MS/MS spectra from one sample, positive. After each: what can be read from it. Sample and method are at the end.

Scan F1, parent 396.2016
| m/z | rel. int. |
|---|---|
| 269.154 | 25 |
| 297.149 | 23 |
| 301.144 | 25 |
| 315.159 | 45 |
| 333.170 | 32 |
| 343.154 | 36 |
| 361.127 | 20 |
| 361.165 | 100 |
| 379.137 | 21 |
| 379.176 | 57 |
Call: Ion C20H30NO7+, likely [M+NH4]+ of C20H26O7; structure open. (p = 0.98). Observed at 6.3 min.
Annotated peaks: 379.176 C20H27O7+ | 361.165 C20H25O6+ | 343.154 C20H23O5+ | 333.170 C19H25O5+ | 315.159 C19H23O4+ | 301.144 C18H21O4+ | 297.149 C19H21O3+ | 269.154 C18H21O2+

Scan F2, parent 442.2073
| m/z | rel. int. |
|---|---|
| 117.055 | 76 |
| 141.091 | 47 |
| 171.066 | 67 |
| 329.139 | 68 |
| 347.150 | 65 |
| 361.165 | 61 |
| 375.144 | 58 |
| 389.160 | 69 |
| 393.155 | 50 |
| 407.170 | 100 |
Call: Ion C21H32NO9+, likely [M+NH4]+ of C21H28O9; structure open. (p = 0.98). Observed at 6.0 min.
Annotated peaks: 407.170 C21H27O8+ | 393.155 C20H25O8+ | 389.160 C21H25O7+ | 375.144 C20H23O7+ | 361.165 C20H25O6+ | 347.150 C19H23O6+ | 329.139 C19H21O5+ | 171.066 C8H11O4+ | 141.091 C8H13O2+ | 117.055 C5H9O3+

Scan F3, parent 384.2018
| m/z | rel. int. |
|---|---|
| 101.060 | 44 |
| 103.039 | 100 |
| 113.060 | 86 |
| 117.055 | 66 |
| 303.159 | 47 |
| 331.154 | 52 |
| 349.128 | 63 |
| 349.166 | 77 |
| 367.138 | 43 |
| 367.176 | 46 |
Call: Ion C19H30NO7+, likely [M+NH4]+ of C19H26O7; structure open. (p = 0.92). Observed at 5.8 min.
Annotated peaks: 367.176 C19H27O7+ | 349.166 C19H25O6+ | 331.154 C19H23O5+ | 303.159 C18H23O4+ | 117.055 C5H9O3+ | 113.060 C6H9O2+ | 103.039 C4H7O3+ | 101.060 C5H9O2+

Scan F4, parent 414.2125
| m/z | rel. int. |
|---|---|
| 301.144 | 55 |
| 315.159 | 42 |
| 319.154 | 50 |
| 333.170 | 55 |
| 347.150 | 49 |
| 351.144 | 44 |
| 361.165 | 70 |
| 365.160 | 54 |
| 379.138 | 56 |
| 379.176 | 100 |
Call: Ion C20H32NO8+, likely [M+NH4]+ of C20H28O8; structure open. (p = 1.00). Observed at 6.2 min.
Annotated peaks: 379.176 C20H27O7+ | 365.160 C19H25O7+ | 361.165 C20H25O6+ | 351.144 C18H23O7+ | 347.150 C19H23O6+ | 333.170 C19H25O5+ | 319.154 C18H23O5+ | 315.159 C19H23O4+ | 301.144 C18H21O4+

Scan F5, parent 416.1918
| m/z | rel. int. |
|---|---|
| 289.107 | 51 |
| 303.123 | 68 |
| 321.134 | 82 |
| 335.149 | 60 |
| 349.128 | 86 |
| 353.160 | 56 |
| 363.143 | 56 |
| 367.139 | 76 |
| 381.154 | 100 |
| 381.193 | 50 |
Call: Ion C19H30NO9+, likely [M+NH4]+ of C19H26O9; structure open. (p = 0.97). Observed at 6.3 min.
Annotated peaks: 381.154 C19H25O8+ | 367.139 C18H23O8+ | 363.143 C19H23O7+ | 353.160 C18H25O7+ | 349.128 C18H21O7+ | 335.149 C18H23O6+ | 321.134 C17H21O6+ | 303.123 C17H19O5+ | 289.107 C16H17O5+

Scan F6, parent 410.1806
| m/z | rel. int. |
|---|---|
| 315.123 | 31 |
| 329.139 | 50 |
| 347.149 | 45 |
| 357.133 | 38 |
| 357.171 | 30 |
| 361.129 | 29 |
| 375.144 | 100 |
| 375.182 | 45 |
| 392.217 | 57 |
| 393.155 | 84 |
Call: Ion C20H28NO8+, likely [M+NH4]+ of C20H24O8; structure open. (p = 0.95). Observed at 5.7 min.
Annotated peaks: 393.155 C20H25O8+ | 375.144 C20H23O7+ | 361.129 C19H21O7+ | 357.133 C20H21O6+ | 347.149 C19H23O6+ | 329.139 C19H21O5+ | 315.123 C18H19O5+

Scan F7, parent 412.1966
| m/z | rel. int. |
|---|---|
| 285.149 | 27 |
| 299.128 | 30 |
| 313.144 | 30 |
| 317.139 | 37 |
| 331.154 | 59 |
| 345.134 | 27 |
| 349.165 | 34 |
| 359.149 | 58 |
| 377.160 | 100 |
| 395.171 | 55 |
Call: Ion C20H30NO8+, likely [M+NH4]+ of C20H26O8; structure open. (p = 0.97). Observed at 5.6 min.
Annotated peaks: 395.171 C20H27O8+ | 377.160 C20H25O7+ | 359.149 C20H23O6+ | 349.165 C19H25O6+ | 345.134 C19H21O6+ | 331.154 C19H23O5+ | 317.139 C18H21O5+ | 313.144 C19H21O4+ | 299.128 C18H19O4+ | 285.149 C18H21O3+

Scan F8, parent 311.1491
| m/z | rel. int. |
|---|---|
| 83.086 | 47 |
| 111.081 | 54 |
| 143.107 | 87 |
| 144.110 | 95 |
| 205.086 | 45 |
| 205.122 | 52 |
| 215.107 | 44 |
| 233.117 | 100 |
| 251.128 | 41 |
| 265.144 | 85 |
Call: Ion C16H23O6+, likely [M+H]+ of C16H22O6; structure open. (p = 0.91). Observed at 6.4 min.
Annotated peaks: 265.144 C15H21O4+ | 251.128 C14H19O4+ | 233.117 C14H17O3+ | 215.107 C14H15O2+ | 205.122 C13H17O2+ | 205.086 C12H13O3+ | 143.107 C8H15O2+ | 111.081 C7H11O+ | 83.086 C6H11+

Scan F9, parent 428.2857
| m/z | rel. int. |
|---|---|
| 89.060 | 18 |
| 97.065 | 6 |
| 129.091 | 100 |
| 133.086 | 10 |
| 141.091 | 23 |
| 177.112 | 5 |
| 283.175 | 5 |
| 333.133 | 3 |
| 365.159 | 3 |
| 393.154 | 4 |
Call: Ion C19H42NO9+, likely [M+NH4]+ of C19H38O9; structure open. (p = 0.99). Observed at 6.1 min.
Annotated peaks: 283.175 C12H27O7+ | 177.112 C8H17O4+ | 141.091 C8H13O2+ | 133.086 C6H13O3+ | 129.091 C7H13O2+ | 97.065 C6H9O+ | 89.060 C4H9O2+

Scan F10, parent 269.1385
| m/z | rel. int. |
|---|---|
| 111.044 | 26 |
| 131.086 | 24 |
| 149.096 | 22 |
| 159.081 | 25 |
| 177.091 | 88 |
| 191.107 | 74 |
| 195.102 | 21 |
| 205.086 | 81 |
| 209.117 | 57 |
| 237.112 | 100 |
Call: The ion is C14H21O5+. (p = 1.00). Observed at 6.3 min.
Annotated peaks: 237.112 C13H17O4+ | 209.117 C12H17O3+ | 205.086 C12H13O3+ | 195.102 C11H15O3+ | 191.107 C12H15O2+ | 177.091 C11H13O2+ | 159.081 C11H11O+ | 149.096 C10H13O+ | 131.086 C10H11+ | 111.044 C6H7O2+

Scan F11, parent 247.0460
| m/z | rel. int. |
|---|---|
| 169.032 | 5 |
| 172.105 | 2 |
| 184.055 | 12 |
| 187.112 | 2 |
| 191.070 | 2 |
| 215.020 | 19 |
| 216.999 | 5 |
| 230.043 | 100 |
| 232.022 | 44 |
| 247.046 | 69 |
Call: Ion C10H15O3S2+, likely [M+H]+ of C10H14O3S2; structure open. (p = 0.96). Observed at 6.4 min.
Annotated peaks: 247.046 precursor | 232.022 C9H12O3S2+• | 230.043 C10H14O2S2+• | 216.999 C8H9O3S2+ | 215.020 C9H11O2S2+ | 184.055 C9H12O2S+• | 169.032 C8H9O2S+
Chance of each structure for C10H14O3S2 [M+H]+: COc1cc([S+](C)[O-])c(OC)cc1SC (in silico) (22%) | other (78%)

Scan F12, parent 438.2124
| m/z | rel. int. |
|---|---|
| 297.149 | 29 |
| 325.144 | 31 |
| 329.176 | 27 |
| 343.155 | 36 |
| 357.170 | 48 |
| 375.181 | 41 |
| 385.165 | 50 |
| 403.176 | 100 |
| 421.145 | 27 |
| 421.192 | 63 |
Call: Ion C22H32NO8+, likely [M+NH4]+ of C22H28O8; structure open. (p = 0.96). Observed at 6.3 min.
Annotated peaks: 403.176 C22H27O7+ | 385.165 C22H25O6+ | 375.181 C21H27O6+ | 357.170 C21H25O5+ | 343.155 C20H23O5+ | 329.176 C20H25O4+ | 325.144 C20H21O4+ | 297.149 C19H21O3+

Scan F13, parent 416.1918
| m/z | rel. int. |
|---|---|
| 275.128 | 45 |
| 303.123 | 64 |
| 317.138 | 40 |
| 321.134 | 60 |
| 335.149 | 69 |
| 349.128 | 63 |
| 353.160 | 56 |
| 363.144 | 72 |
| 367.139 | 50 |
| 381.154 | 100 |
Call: Ion C19H30NO9+, likely [M+NH4]+ of C19H26O9; structure open. (p = 0.97). Observed at 5.6 min.
Annotated peaks: 381.154 C19H25O8+ | 367.139 C18H23O8+ | 363.144 C19H23O7+ | 353.160 C18H25O7+ | 349.128 C18H21O7+ | 335.149 C18H23O6+ | 321.134 C17H21O6+ | 317.138 C18H21O5+ | 303.123 C17H19O5+ | 275.128 C16H19O4+

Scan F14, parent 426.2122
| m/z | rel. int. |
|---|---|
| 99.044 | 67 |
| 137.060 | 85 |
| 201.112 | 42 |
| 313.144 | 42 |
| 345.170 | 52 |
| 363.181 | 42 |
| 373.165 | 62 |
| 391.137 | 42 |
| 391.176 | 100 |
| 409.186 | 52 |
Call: Ion C21H32NO8+, likely [M+NH4]+ of C21H28O8; structure open. (p = 0.95). Observed at 6.1 min.
Annotated peaks: 409.186 C21H29O8+ | 391.176 C21H27O7+ | 373.165 C21H25O6+ | 363.181 C20H27O6+ | 345.170 C20H25O5+ | 313.144 C19H21O4+ | 201.112 C10H17O4+ | 137.060 C8H9O2+ | 99.044 C5H7O2+

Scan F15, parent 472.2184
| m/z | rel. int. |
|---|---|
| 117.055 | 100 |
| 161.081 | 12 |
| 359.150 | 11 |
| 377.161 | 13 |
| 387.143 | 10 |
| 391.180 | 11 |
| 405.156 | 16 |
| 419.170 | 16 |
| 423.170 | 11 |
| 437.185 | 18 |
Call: Ion C22H34NO10+, likely [M+NH4]+ of C22H30O10; structure open. (p = 0.94). Observed at 6.1 min.
Annotated peaks: 419.170 C22H27O8+ | 405.156 C21H25O8+ | 387.143 C21H23O7+ | 359.150 C20H23O6+ | 161.081 C7H13O4+ | 117.055 C5H9O3+

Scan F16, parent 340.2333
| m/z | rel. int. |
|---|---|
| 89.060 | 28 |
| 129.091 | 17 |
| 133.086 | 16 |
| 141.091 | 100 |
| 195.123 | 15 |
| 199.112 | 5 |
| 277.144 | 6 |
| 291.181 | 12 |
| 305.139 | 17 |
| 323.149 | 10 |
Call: Ion C15H34NO7+, likely [M+NH4]+ of C15H30O7; structure open. (p = 0.99). Observed at 6.1 min.
Annotated peaks: 291.181 C14H27O6+ | 195.123 C8H19O5+ | 141.091 C8H13O2+ | 133.086 C6H13O3+ | 129.091 C7H13O2+ | 89.060 C4H9O2+

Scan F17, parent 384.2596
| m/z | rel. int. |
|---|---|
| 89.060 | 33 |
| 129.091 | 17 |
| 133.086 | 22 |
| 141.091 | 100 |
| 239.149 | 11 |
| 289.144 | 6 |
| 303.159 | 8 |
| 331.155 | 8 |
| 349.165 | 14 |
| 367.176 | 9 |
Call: Ion C17H38NO8+, likely [M+NH4]+ of C17H34O8; structure open. (p = 0.99). Observed at 6.3 min.
Annotated peaks: 239.149 C10H23O6+ | 141.091 C8H13O2+ | 133.086 C6H13O3+ | 129.091 C7H13O2+ | 89.060 C4H9O2+

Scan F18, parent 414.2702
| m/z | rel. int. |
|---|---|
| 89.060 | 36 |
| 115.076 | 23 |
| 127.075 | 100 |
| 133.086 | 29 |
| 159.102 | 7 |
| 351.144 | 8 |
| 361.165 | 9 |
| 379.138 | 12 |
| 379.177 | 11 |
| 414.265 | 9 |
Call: Ion C18H40NO9+, likely [M+NH4]+ of C18H36O9; structure open. (p = 0.95). Observed at 5.6 min.
Annotated peaks: 159.102 C8H15O3+ | 133.086 C6H13O3+ | 127.075 C7H11O2+ | 115.076 C6H11O2+ | 89.060 C4H9O2+

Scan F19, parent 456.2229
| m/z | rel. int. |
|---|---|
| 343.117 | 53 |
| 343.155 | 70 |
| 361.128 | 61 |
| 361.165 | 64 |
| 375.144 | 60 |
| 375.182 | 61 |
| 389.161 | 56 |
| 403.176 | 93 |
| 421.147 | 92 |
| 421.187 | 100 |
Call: Ion C22H34NO9+, likely [M+NH4]+ of C22H30O9; structure open. (p = 0.98). Observed at 5.9 min.
Annotated peaks: 421.187 C22H29O8+ | 403.176 C22H27O7+ | 389.161 C21H25O7+ | 375.182 C21H27O6+ | 375.144 C20H23O7+ | 361.165 C20H25O6+ | 361.128 C19H21O7+ | 343.155 C20H23O5+ | 343.117 C19H19O6+

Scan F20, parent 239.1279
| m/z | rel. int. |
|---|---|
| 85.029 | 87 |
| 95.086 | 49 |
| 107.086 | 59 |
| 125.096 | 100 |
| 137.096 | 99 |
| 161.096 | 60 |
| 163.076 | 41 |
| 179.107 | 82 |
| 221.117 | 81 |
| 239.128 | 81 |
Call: Ion C13H19O4+, likely [M+H]+ of C13H18O4; structure open. (p = 0.96). Observed at 6.2 min.
Annotated peaks: 239.128 precursor | 221.117 C13H17O3+ | 179.107 C11H15O2+ | 163.076 C10H11O2+ | 161.096 C11H13O+ | 137.096 C9H13O+ | 125.096 C8H13O+ | 107.086 C8H11+ | 95.086 C7H11+ | 85.029 C4H5O2+

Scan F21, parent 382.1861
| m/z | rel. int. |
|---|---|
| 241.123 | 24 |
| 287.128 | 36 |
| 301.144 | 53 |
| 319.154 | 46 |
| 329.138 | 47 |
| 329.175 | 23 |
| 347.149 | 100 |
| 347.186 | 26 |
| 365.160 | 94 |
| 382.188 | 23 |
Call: The ion is C19H28NO7+. (p = 1.00). Observed at 5.8 min.
Annotated peaks: 382.188 precursor | 365.160 C19H25O7+ | 347.149 C19H23O6+ | 329.138 C19H21O5+ | 319.154 C18H23O5+ | 301.144 C18H21O4+ | 287.128 C17H19O4+ | 241.123 C16H17O2+

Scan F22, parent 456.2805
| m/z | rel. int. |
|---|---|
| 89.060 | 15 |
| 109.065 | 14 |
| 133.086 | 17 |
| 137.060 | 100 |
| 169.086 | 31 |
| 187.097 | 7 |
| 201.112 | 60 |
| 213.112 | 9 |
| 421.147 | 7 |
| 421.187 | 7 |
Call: Ion C20H42NO10+, likely [M+NH4]+ of C20H38O10; structure open. (p = 0.97). Observed at 6.1 min.
Annotated peaks: 213.112 C11H17O4+ | 201.112 C10H17O4+ | 187.097 C9H15O4+ | 169.086 C9H13O3+ | 137.060 C8H9O2+ | 133.086 C6H13O3+ | 109.065 C7H9O+ | 89.060 C4H9O2+

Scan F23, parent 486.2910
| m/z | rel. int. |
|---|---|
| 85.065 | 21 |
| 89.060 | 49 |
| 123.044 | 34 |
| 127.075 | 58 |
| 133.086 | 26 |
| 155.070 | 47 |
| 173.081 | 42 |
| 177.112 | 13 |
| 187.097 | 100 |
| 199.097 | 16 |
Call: Ion C21H44NO11+, likely [M+NH4]+ of C21H40O11; structure open. (p = 0.99). Observed at 5.8 min.
Annotated peaks: 199.097 C10H15O4+ | 187.097 C9H15O4+ | 177.112 C8H17O4+ | 173.081 C8H13O4+ | 155.070 C8H11O3+ | 133.086 C6H13O3+ | 127.075 C7H11O2+ | 123.044 C7H7O2+ | 89.060 C4H9O2+ | 85.065 C5H9O+

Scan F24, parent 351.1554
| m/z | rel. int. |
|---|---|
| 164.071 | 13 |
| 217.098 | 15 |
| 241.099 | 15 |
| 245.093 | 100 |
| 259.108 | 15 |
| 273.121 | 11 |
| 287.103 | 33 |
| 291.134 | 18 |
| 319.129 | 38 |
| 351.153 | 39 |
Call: The ion is C17H23N2O6+. (p = 0.98). Observed at 6.0 min.
Annotated peaks: 351.153 precursor | 319.129 C16H19N2O5+ | 291.134 C15H19N2O4+ | 287.103 C15H15N2O4+ | 273.121 C12H19NO6+• | 259.108 C14H15N2O3+ | 245.093 C13H13N2O3+ | 217.098 C12H13N2O2+ | 164.071 C9H10NO2+

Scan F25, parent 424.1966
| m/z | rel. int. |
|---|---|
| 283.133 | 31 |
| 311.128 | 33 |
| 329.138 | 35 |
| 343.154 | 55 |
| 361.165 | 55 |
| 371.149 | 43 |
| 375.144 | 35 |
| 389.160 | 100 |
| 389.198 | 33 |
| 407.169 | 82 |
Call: Ion C21H30NO8+, likely [M+NH4]+ of C21H26O8; structure open. (p = 0.95). Observed at 6.2 min.
Annotated peaks: 407.169 C21H27O8+ | 389.160 C21H25O7+ | 375.144 C20H23O7+ | 371.149 C21H23O6+ | 361.165 C20H25O6+ | 343.154 C20H23O5+ | 329.138 C19H21O5+ | 311.128 C19H19O4+ | 283.133 C18H19O3+

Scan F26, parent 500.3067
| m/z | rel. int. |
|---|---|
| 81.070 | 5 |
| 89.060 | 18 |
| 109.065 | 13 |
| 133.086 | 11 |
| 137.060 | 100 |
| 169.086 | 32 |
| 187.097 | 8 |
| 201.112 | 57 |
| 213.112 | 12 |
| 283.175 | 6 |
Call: Ion C22H46NO11+, likely [M+NH4]+ of C22H42O11; structure open. (p = 0.97). Observed at 6.2 min.
Annotated peaks: 283.175 C12H27O7+ | 213.112 C11H17O4+ | 201.112 C10H17O4+ | 187.097 C9H15O4+ | 169.086 C9H13O3+ | 137.060 C8H9O2+ | 133.086 C6H13O3+ | 109.065 C7H9O+ | 89.060 C4H9O2+ | 81.070 C6H9+

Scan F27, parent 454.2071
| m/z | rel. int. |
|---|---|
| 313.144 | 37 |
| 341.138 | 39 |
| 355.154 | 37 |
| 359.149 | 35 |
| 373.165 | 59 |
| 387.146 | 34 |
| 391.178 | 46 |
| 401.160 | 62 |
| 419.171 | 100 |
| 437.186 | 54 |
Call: Ion C22H32NO9+, likely [M+NH4]+ of C22H28O9; structure open. (p = 0.94). Observed at 5.8 min.
Annotated peaks: 419.171 C22H27O8+ | 401.160 C22H25O7+ | 373.165 C21H25O6+ | 359.149 C20H23O6+ | 355.154 C21H23O5+ | 341.138 C20H21O5+ | 313.144 C19H21O4+

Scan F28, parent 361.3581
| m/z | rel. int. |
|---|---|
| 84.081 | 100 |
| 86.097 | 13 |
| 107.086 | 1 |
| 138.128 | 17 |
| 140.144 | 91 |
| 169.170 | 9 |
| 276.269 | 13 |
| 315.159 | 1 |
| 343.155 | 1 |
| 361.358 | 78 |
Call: Best ion formula, uncertain: C24H45N2+. (p = 0.82). Observed at 6.3 min.
Annotated peaks: 361.358 precursor | 276.269 C19H34N+ | 169.170 C10H21N2+ | 140.144 C9H18N+ | 138.128 C9H16N+ | 86.097 C5H12N+ | 84.081 C5H10N+

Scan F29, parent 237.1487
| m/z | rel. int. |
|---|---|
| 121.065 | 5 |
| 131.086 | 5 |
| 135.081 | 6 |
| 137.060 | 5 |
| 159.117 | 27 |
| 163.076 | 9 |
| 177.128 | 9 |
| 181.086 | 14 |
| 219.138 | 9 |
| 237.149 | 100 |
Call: Ion C14H21O3+, likely [M+H]+ of C14H20O3; structure open. (p = 0.90). Observed at 6.0 min.
Annotated peaks: 237.149 precursor | 219.138 C14H19O2+ | 181.086 C10H13O3+ | 177.128 C12H17O+ | 163.076 C10H11O2+ | 159.117 C12H15+ | 137.060 C8H9O2+ | 135.081 C9H11O+ | 131.086 C10H11+ | 121.065 C8H9O+

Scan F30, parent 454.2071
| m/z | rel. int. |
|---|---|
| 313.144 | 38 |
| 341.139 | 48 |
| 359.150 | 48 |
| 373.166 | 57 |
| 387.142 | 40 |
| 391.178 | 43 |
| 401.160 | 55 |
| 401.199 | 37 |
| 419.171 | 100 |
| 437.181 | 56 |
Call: The ion is C22H32NO9+. (p = 0.99). Observed at 6.2 min.
Annotated peaks: 437.181 C22H29O9+ | 419.171 C22H27O8+ | 401.160 C22H25O7+ | 373.166 C21H25O6+ | 359.150 C20H23O6+ | 341.139 C20H21O5+ | 313.144 C19H21O4+

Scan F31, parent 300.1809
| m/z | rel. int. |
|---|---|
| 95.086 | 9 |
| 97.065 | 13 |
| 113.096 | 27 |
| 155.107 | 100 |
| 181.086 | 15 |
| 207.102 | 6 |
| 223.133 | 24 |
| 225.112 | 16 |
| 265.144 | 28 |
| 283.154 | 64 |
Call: Ion C15H26NO5+, likely [M+NH4]+ of C15H22O5; structure open. (p = 0.99). Observed at 6.5 min.
Annotated peaks: 283.154 C15H23O5+ | 265.144 C15H21O4+ | 225.112 C12H17O4+ | 223.133 C13H19O3+ | 207.102 C12H15O3+ | 181.086 C10H13O3+ | 155.107 C9H15O2+ | 113.096 C7H13O+ | 97.065 C6H9O+ | 95.086 C7H11+

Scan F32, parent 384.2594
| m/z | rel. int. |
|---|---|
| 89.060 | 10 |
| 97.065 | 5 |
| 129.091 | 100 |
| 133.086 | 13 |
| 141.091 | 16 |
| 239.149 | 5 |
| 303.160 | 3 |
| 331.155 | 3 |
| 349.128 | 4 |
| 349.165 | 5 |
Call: Ion C17H38NO8+, likely [M+NH4]+ of C17H34O8; structure open. (p = 1.00). Observed at 5.9 min.
Annotated peaks: 239.149 C10H23O6+ | 141.091 C8H13O2+ | 133.086 C6H13O3+ | 129.091 C7H13O2+ | 97.065 C6H9O+ | 89.060 C4H9O2+

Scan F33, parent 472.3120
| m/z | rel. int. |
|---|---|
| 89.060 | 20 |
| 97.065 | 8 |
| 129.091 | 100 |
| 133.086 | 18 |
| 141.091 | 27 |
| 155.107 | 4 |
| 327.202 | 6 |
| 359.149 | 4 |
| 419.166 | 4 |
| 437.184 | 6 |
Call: Ion C21H46NO10+, likely [M+NH4]+ of C21H42O10; structure open. (p = 0.99). Observed at 6.2 min.
Annotated peaks: 327.202 C14H31O8+ | 155.107 C9H15O2+ | 141.091 C8H13O2+ | 133.086 C6H13O3+ | 129.091 C7H13O2+ | 97.065 C6H9O+ | 89.060 C4H9O2+

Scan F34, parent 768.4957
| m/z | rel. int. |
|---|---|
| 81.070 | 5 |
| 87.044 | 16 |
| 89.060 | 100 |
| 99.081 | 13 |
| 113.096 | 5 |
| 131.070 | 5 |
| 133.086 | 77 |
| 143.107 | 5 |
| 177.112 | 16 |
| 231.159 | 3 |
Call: Ion C34H74NO17+, likely [M+NH4]+ of C34H70O17; structure open. Likely class: Organooxygen compounds. (p = 0.92). Observed at 5.7 min.
Annotated peaks: 177.112 C8H17O4+ | 143.107 C8H15O2+ | 133.086 C6H13O3+ | 131.070 C6H11O3+ | 113.096 C7H13O+ | 99.081 C6H11O+ | 89.060 C4H9O2+ | 87.044 C4H7O2+ | 81.070 C6H9+
Chance of each structure for C34H70O17 [M+NH4]+: CCC(CO)(COCCOCCOCCOCCOCCOCCOCCO)COCCOCCOCCOCCOCCOCCOCCO (in silico) (7%) | CCC(COCCOCCOCCOCCO)(COCCOCCOCCOCCOCCO)COCCOCCOCCOCCOCCO (in silico) (4%) | other (89%)

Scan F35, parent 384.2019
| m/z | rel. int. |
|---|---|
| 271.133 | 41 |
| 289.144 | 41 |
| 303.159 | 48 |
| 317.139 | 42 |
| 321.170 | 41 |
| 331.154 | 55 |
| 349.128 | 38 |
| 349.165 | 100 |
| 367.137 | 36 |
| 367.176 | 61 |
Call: Ion C19H30NO7+, likely [M+NH4]+ of C19H26O7; structure open. (p = 0.98). Observed at 6.4 min.
Annotated peaks: 367.176 C19H27O7+ | 349.165 C19H25O6+ | 331.154 C19H23O5+ | 321.170 C18H25O5+ | 317.139 C18H21O5+ | 303.159 C18H23O4+ | 289.144 C17H21O4+ | 271.133 C17H19O3+

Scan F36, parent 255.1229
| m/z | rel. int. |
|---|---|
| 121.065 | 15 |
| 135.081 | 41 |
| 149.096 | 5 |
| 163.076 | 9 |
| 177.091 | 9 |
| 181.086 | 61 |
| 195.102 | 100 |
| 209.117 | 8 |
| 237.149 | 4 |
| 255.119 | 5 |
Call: Ion C13H19O5+, likely [M+H]+ of C13H18O5; structure open. (p = 0.93). Observed at 6.4 min.
Annotated peaks: 209.117 C12H17O3+ | 195.102 C11H15O3+ | 181.086 C10H13O3+ | 177.091 C11H13O2+ | 163.076 C10H11O2+ | 149.096 C10H13O+ | 135.081 C9H11O+ | 121.065 C8H9O+

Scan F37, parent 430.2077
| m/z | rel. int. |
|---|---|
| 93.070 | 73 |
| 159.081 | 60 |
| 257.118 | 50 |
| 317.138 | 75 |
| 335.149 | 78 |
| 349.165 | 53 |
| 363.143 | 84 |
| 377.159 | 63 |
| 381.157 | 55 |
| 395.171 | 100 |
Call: The ion is C20H32NO9+. (p = 0.99). Observed at 6.4 min.
Annotated peaks: 395.171 C20H27O8+ | 377.159 C20H25O7+ | 363.143 C19H23O7+ | 349.165 C19H25O6+ | 335.149 C18H23O6+ | 317.138 C18H21O5+ | 159.081 C11H11O+ | 93.070 C7H9+

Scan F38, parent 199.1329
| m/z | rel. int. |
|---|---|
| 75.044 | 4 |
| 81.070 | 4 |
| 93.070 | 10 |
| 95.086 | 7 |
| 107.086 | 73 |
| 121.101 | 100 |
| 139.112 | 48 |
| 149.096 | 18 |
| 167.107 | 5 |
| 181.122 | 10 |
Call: Ion C11H19O3+, likely [M+H]+ of C11H18O3; structure open. (p = 0.85). Observed at 5.7 min.
Annotated peaks: 181.122 C11H17O2+ | 167.107 C10H15O2+ | 149.096 C10H13O+ | 139.112 C9H15O+ | 121.101 C9H13+ | 107.086 C8H11+ | 95.086 C7H11+ | 93.070 C7H9+ | 81.070 C6H9+ | 75.044 C3H7O2+

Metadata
Source given for the study: Ocean Environmental Samples
MS platform: Q Exactive
Sample metadata: method: Q Exactive
Project: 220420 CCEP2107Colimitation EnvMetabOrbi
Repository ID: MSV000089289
